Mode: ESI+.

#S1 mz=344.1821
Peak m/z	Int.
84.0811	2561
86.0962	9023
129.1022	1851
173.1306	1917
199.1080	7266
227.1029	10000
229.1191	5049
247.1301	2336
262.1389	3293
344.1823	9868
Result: Likely formula C15H25N3O6 ([M+H]+, ion C15H26N3O6+). Confidence 0.98. Retention time: 40 s.
Peak formulas, by exact mass: 84.0811 C5H10N+; 86.0962 C5H12N+; 129.1022 C6H13N2O+; 199.1080 C9H15N2O3+; 227.1029 C10H15N2O4+; 229.1191 C10H17N2O4+; 247.1301 C10H19N2O5+ (loss of C5H7NO); 262.1389 C10H20N3O5+ (loss of C5H6O); 344.1823 C15H26N3O6+ precursor

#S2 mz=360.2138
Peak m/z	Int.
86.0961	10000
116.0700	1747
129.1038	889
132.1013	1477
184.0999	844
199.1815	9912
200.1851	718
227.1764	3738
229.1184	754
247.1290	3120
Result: Likely formula C16H29N3O6 ([M+H]+, ion C16H30N3O6+). Confidence 0.91. Retention time: 57 s.
Candidates for C16H29N3O6 [M+H]+, with the chance of each: Leu-Leu-Asp, CC(C)CC(N)C(=O)NC(CC(C)C)C(=O)NC(CC(=O)O)C(=O)O, p=0.11; Ile-Ile-Asp, CCC(C)C(N)C(=O)NC(C(=O)NC(CC(=O)O)C(=O)O)C(C)CC, p=0.10; Leu-Ile-Asp, CCC(C)C(NC(=O)C(N)CC(C)C)C(=O)NC(CC(=O)O)C(=O)O, p=0.10; Ile-Leu-Asp, CCC(C)C(N)C(=O)NC(CC(C)C)C(=O)NC(CC(=O)O)C(=O)O, p=0.10; none of these, p=0.59
Peak formulas, by exact mass: 86.0961 C5H12N+; 116.0700 C5H10NO2+; 132.1013 C6H14NO2+; 199.1815 C11H23N2O+; 227.1764 C12H23N2O2+; 229.1184 C10H17N2O4+; 247.1290 C10H19N2O5+

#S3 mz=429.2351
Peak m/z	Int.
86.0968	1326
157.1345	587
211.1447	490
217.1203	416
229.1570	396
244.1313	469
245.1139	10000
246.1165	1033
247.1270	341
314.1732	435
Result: Likely formula C19H32N4O7 ([M+H]+, ion C19H33N4O7+). Likely class: Polypeptides. Confidence 0.99. Retention time: 84 s.
Candidates for C19H32N4O7 [M+H]+, with the chance of each: CCC(C)C(NC(=O)C(C)N)C(=O)N1CCCC1C(=O)NC(CCC(=O)O)C(=O)O (in silico), p=0.09; CC(C)CC(NC(=O)C(C)N)C(=O)N1CCCC1C(=O)NC(CCC(=O)O)C(=O)O (in silico), p=0.04; none of these, p=0.87
Peak formulas, by exact mass: 86.0968 C5H12N+; 157.1345 C8H17N2O+; 211.1447 C11H19N2O2+; 245.1139 C10H17N2O5+

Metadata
Species: Escherichia coli
Acquired on: maXis 4G
Study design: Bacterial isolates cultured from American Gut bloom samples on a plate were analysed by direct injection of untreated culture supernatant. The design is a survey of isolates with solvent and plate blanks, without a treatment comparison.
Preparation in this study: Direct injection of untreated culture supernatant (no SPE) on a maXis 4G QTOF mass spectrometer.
This injection: extract: untreated, no SPE; material: culture supernatant; method: direct injection, maXis 4G; setting: American Gut bloom isolates
Dataset: AMG Bloom Attack untreated supernatant
